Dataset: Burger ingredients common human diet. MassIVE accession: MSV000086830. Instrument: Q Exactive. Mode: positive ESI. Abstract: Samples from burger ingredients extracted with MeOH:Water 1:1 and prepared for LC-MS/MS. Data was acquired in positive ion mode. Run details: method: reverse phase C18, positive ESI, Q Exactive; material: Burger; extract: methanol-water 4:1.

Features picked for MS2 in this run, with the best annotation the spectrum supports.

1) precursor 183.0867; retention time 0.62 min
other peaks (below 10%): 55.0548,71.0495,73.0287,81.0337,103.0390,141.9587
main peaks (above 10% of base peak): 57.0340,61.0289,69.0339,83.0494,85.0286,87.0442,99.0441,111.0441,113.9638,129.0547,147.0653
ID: Tentative: Mannitol (C6H14O6, [M+H]+), OCC(O)C(O)C(O)C(O)CO, or a close isomer. Isomers are not excluded.
Annotated peaks: 147.0653 = C6H11O4+ | 129.0547 = C6H9O3+ | 111.0441 = C6H7O2+ | 103.0390 = C4H7O3+ | 99.0441 = C5H7O2+ | 87.0442 = C4H7O2+ | 85.0286 = C4H5O2+ | 83.0494 = C5H7O+ | 81.0337 = C5H5O+ | 73.0287 = C3H5O2+ | 71.0495 = C4H7O+ | 69.0339 = C4H5O+ | 61.0289 = C2H5O2+ | 57.0340 = C3H5O+ | 55.0548 = C4H7+

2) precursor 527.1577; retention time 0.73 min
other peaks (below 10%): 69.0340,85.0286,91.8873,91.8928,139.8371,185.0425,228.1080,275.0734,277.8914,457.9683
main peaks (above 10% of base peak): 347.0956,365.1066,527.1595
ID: Ion formula probably C18H32NaO16+. (p = 0.90).
Annotated peaks: 527.1595 = precursor | 365.1066 = C12H22NaO11+ | 347.0956 = C12H20NaO10+ | 275.0734 = C9H16NaO8+ | 185.0425 = C6H10NaO5+ | 85.0286 = C4H5O2+ | 69.0340 = C4H5O+

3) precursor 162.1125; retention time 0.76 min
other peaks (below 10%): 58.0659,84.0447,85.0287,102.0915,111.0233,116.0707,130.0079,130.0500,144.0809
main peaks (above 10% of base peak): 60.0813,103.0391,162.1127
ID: Ion formula C7H16NO3+; adduct and structure open. (p = 1.00).
Annotated peaks: 162.1127 = precursor | 116.0707 = C5H10NO2+ | 103.0391 = C4H7O3+ | 102.0915 = C5H12NO+ | 85.0287 = C4H5O2+ | 84.0447 = C4H6NO+ | 60.0813 = C3H10N+ | 58.0659 = C3H8N+

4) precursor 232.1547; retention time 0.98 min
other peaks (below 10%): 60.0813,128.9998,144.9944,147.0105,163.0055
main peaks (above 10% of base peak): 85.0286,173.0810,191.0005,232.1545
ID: Lipid: CAR 4:0 (C11H21NO4, [M+H]+). The spectrum gives chain length, not branching or attachment site.
Annotated peaks: 232.1545 = precursor | 173.0810 = C8H13O4+ | 85.0286 = C4H5O2+ | 60.0813 = C3H10N+

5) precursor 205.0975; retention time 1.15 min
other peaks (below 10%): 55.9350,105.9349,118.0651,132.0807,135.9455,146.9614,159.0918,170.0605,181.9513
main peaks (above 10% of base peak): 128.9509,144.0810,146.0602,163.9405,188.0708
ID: C11H12N2O2, seen as [M+H]+. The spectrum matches Tryptophan, NC(Cc1c[nH]c2ccccc12)C(=O)O (MSI level 2). The isomer O=C(O)CNCc1c[nH]c2ccccc12 fits about as well.
Annotated peaks: 188.0708 = C11H10NO2+ | 170.0605 = C11H8NO+ | 159.0918 = C10H11N2+ | 146.0602 = C9H8NO+ | 144.0810 = C10H10N+ | 132.0807 = C9H10N+ | 118.0651 = C8H8N+

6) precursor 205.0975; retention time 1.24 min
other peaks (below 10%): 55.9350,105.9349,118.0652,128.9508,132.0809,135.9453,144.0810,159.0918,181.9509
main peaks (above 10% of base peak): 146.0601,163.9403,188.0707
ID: Neutral formula C11H12N2O2 ([M+H]+); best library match Tryptophan, SMILES [nH]1cc(CC(N)C(=O)O)c2ccccc12. The isomer O=C(O)CNCc1c[nH]c2ccccc12 fits about as well.
Annotated peaks: 188.0707 = C11H10NO2+ | 159.0918 = C10H11N2+ | 146.0601 = C9H8NO+ | 144.0810 = C10H10N+ | 132.0809 = C9H10N+ | 118.0652 = C8H8N+

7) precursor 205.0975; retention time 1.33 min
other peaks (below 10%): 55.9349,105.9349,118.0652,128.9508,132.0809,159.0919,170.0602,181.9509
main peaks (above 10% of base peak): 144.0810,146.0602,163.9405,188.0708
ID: Putatively Tryptophan (C11H12N2O2, [M+H]+): NC(Cc1c[nH]c2ccccc12)C(=O)O Could also be O=C(O)CNCc1c[nH]c2ccccc12.
Annotated peaks: 188.0708 = C11H10NO2+ | 170.0602 = C11H8NO+ | 159.0919 = C10H11N2+ | 146.0602 = C9H8NO+ | 144.0810 = C10H10N+ | 132.0809 = C9H10N+ | 118.0652 = C8H8N+

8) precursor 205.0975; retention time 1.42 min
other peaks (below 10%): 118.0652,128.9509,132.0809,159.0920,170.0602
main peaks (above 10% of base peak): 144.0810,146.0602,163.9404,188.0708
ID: C11H12N2O2, seen as [M+H]+. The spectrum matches Tryptophan, NC(Cc1c[nH]c2ccccc12)C(=O)O (MSI level 2). Could also be O=C(O)CNCc1c[nH]c2ccccc12.
Annotated peaks: 188.0708 = C11H10NO2+ | 170.0602 = C11H8NO+ | 159.0920 = C10H11N2+ | 146.0602 = C9H8NO+ | 144.0810 = C10H10N+ | 132.0809 = C9H10N+ | 118.0652 = C8H8N+

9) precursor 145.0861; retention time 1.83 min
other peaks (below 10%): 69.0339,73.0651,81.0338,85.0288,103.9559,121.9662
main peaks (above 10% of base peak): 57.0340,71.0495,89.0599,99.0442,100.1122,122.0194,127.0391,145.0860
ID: Ion formula C7H13O3+; adduct and structure open. (p = 1.00).
Annotated peaks: 145.0860 = precursor | 99.0442 = C5H7O2+ | 89.0599 = C4H9O2+ | 85.0288 = C4H5O2+ | 81.0338 = C5H5O+ | 73.0651 = C4H9O+ | 71.0495 = C4H7O+ | 57.0340 = C3H5O+

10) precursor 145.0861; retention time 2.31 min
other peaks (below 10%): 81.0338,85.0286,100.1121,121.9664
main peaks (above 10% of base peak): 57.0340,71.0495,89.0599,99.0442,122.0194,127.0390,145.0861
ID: Ion formula C7H13O3+; adduct and structure open. (p = 1.00).
Annotated peaks: 145.0861 = precursor | 99.0442 = C5H7O2+ | 89.0599 = C4H9O2+ | 85.0286 = C4H5O2+ | 71.0495 = C4H7O+ | 57.0340 = C3H5O+

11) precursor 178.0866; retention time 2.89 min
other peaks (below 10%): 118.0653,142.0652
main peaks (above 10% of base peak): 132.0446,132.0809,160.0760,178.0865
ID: C10H12NO2+; most likely C10H11NO2 as [M+H]+. No structure assigned. (p = 0.90).
Candidates for C10H11NO2 [M+H]+, with the chance of each: 0.09 3-(2-hydroxyethyl)-1,3-dihydroindol-2-one, O=C1Nc2ccccc2C1CCO | 0.08 3-hydroxy-1,3,4,5-tetrahydro-1-benzazepin-2-one, O=C1Nc2ccccc2CCC1O | 0.04 3a-Hydroxyfuroindoline, OC12CCOC1Nc1ccccc12 | 0.03 CC1c2ccccc2NC(=O)C1O (in silico) | 0.76 something else
Annotated peaks: 178.0865 = precursor | 160.0760 = C10H10NO+ | 142.0652 = C10H8N+ | 132.0809 = C9H10N+ | 132.0446 = C8H6NO+ | 118.0653 = C8H8N+

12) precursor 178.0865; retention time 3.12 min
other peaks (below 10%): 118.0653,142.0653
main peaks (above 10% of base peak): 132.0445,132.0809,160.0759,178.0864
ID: C10H12NO2+; most likely C10H11NO2 as [M+H]+. No structure assigned. (p = 0.90).
Candidates for C10H11NO2 [M+H]+, with the chance of each: 0.09 3-(2-hydroxyethyl)-1,3-dihydroindol-2-one, O=C1Nc2ccccc2C1CCO | 0.08 3-hydroxy-1,3,4,5-tetrahydro-1-benzazepin-2-one, O=C1Nc2ccccc2CCC1O | 0.04 3a-Hydroxyfuroindoline, OC12CCOC1Nc1ccccc12 | 0.03 CC1c2ccccc2NC(=O)C1O (in silico) | 0.76 something else
Annotated peaks: 178.0864 = precursor | 160.0759 = C10H10NO+ | 142.0653 = C10H8N+ | 132.0809 = C9H10N+ | 132.0445 = C8H6NO+ | 118.0653 = C8H8N+

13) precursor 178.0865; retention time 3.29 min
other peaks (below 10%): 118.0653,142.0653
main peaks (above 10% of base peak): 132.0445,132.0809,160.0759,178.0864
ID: C10H12NO2+; most likely C10H11NO2 as [M+H]+. No structure assigned. (p = 0.90).
Candidates for C10H11NO2 [M+H]+, with the chance of each: 0.09 3-(2-hydroxyethyl)-1,3-dihydroindol-2-one, O=C1Nc2ccccc2C1CCO | 0.08 3-hydroxy-1,3,4,5-tetrahydro-1-benzazepin-2-one, O=C1Nc2ccccc2CCC1O | 0.04 3a-Hydroxyfuroindoline, OC12CCOC1Nc1ccccc12 | 0.03 CC1c2ccccc2NC(=O)C1O (in silico) | 0.76 something else
Annotated peaks: 178.0864 = precursor | 160.0759 = C10H10NO+ | 142.0653 = C10H8N+ | 132.0809 = C9H10N+ | 132.0445 = C8H6NO+ | 118.0653 = C8H8N+

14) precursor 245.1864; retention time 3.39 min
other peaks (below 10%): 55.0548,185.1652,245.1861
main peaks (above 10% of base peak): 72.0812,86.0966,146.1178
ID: C12H25N2O3+; most likely C12H24N2O3 as [M+H]+. No structure assigned. Likely class: Carboxylic acids and derivatives. (p = 0.99).
Annotated peaks: 245.1861 = precursor | 146.1178 = C7H16NO2+ | 86.0966 = C5H12N+ | 72.0812 = C4H10N+ | 55.0548 = C4H7+

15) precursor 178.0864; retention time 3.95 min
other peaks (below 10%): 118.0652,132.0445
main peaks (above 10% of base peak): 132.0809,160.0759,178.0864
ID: C10H12NO2+; most likely C10H11NO2 as [M+H]+. No structure assigned. (p = 0.90).
Candidates for C10H11NO2 [M+H]+, with the chance of each: 0.09 3-(2-hydroxyethyl)-1,3-dihydroindol-2-one, O=C1Nc2ccccc2C1CCO | 0.08 3-hydroxy-1,3,4,5-tetrahydro-1-benzazepin-2-one, O=C1Nc2ccccc2CCC1O | 0.04 3a-Hydroxyfuroindoline, OC12CCOC1Nc1ccccc12 | 0.03 CC1c2ccccc2NC(=O)C1O (in silico) | 0.76 something else
Annotated peaks: 178.0864 = precursor | 160.0759 = C10H10NO+ | 132.0809 = C9H10N+ | 132.0445 = C8H6NO+

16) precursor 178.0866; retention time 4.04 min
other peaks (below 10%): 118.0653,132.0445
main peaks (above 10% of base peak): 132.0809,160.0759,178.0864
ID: C10H12NO2+; most likely C10H11NO2 as [M+H]+. No structure assigned. (p = 0.90).
Candidates for C10H11NO2 [M+H]+, with the chance of each: 0.09 3-(2-hydroxyethyl)-1,3-dihydroindol-2-one, O=C1Nc2ccccc2C1CCO | 0.08 3-hydroxy-1,3,4,5-tetrahydro-1-benzazepin-2-one, O=C1Nc2ccccc2CCC1O | 0.04 3a-Hydroxyfuroindoline, OC12CCOC1Nc1ccccc12 | 0.03 CC1c2ccccc2NC(=O)C1O (in silico) | 0.76 something else
Annotated peaks: 178.0864 = precursor | 160.0759 = C10H10NO+ | 132.0809 = C9H10N+ | 132.0445 = C8H6NO+ | 118.0653 = C8H8N+

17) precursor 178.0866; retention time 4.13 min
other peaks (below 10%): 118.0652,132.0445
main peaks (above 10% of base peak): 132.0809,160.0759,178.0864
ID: C10H12NO2+; most likely C10H11NO2 as [M+H]+. No structure assigned. (p = 0.90).
Candidates for C10H11NO2 [M+H]+, with the chance of each: 0.09 3-(2-hydroxyethyl)-1,3-dihydroindol-2-one, O=C1Nc2ccccc2C1CCO | 0.08 3-hydroxy-1,3,4,5-tetrahydro-1-benzazepin-2-one, O=C1Nc2ccccc2CCC1O | 0.04 3a-Hydroxyfuroindoline, OC12CCOC1Nc1ccccc12 | 0.03 CC1c2ccccc2NC(=O)C1O (in silico) | 0.76 something else
Annotated peaks: 178.0864 = precursor | 160.0759 = C10H10NO+ | 132.0809 = C9H10N+ | 132.0445 = C8H6NO+ | 118.0652 = C8H8N+

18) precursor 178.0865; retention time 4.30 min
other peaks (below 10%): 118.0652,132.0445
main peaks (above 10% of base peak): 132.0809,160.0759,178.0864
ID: C10H12NO2+; most likely C10H11NO2 as [M+H]+. No structure assigned. (p = 0.90).
Candidates for C10H11NO2 [M+H]+, with the chance of each: 0.09 3-(2-hydroxyethyl)-1,3-dihydroindol-2-one, O=C1Nc2ccccc2C1CCO | 0.08 3-hydroxy-1,3,4,5-tetrahydro-1-benzazepin-2-one, O=C1Nc2ccccc2CCC1O | 0.04 3a-Hydroxyfuroindoline, OC12CCOC1Nc1ccccc12 | 0.03 CC1c2ccccc2NC(=O)C1O (in silico) | 0.76 something else
Annotated peaks: 178.0864 = precursor | 160.0759 = C10H10NO+ | 132.0809 = C9H10N+ | 132.0445 = C8H6NO+ | 118.0652 = C8H8N+

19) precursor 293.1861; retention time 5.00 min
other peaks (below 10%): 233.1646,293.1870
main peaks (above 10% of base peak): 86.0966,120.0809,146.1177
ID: C16H25N2O3+; most likely C16H24N2O3 as [M+H]+. No structure assigned. (p = 1.00).
Candidates for C16H24N2O3 [M+H]+, with the chance of each: 0.46 COC(=O)C(CC(C)C)NC(=O)C(N)Cc1ccccc1 | 0.07 COC(=O)C(Cc1ccccc1)NC(=O)C(N)CC(C)C | 0.03 CCC(C)C(NC(=O)C(N)Cc1ccccc1)C(=O)OC (in silico) | 0.44 something else
Annotated peaks: 293.1870 = precursor | 146.1177 = C7H16NO2+ | 120.0809 = C8H10N+ | 86.0966 = C5H12N+

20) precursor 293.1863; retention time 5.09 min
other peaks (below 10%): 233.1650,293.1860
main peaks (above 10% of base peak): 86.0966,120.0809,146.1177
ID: C16H25N2O3+; most likely C16H24N2O3 as [M+H]+. No structure assigned. (p = 1.00).
Candidates for C16H24N2O3 [M+H]+, with the chance of each: 0.46 COC(=O)C(CC(C)C)NC(=O)C(N)Cc1ccccc1 | 0.07 COC(=O)C(Cc1ccccc1)NC(=O)C(N)CC(C)C | 0.03 CCC(C)C(NC(=O)C(N)Cc1ccccc1)C(=O)OC (in silico) | 0.44 something else
Annotated peaks: 293.1860 = precursor | 146.1177 = C7H16NO2+ | 120.0809 = C8H10N+ | 86.0966 = C5H12N+

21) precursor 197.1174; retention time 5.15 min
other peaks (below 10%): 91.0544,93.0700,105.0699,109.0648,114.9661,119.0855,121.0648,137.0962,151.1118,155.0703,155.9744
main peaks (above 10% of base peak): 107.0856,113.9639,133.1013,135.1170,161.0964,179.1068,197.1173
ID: Level 2: Loliolide | C11H16O3 | [M+H]+ | CC1(C)CC(O)CC2(C)OC(=O)C=C12 A positional isomer or stereoisomer could give the same spectrum.
Annotated peaks: 197.1173 = precursor | 179.1068 = C11H15O2+ | 161.0964 = C11H13O+ | 151.1118 = C10H15O+ | 137.0962 = C9H13O+ | 135.1170 = C10H15+ | 133.1013 = C10H13+ | 121.0648 = C8H9O+ | 119.0855 = C9H11+ | 109.0648 = C7H9O+ | 107.0856 = C8H11+ | 105.0699 = C8H9+ | 93.0700 = C7H9+ | 91.0544 = C7H7+

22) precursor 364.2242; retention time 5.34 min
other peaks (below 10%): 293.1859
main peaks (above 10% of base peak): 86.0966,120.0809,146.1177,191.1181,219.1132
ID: C19H30N3O4+; most likely C19H29N3O4 as [M+H]+. No structure assigned. (p = 0.99).
Candidates for C19H29N3O4 [M+H]+, with the chance of each: 0.14 COC(=O)C(CC(C)C)NC(=O)C(Cc1ccccc1)NC(=O)C(C)N (in silico) | 0.86 something else
Annotated peaks: 293.1859 = C16H25N2O3+ | 219.1132 = C12H15N2O2+ | 191.1181 = C11H15N2O+ | 146.1177 = C7H16NO2+ | 120.0809 = C8H10N+ | 86.0966 = C5H12N+
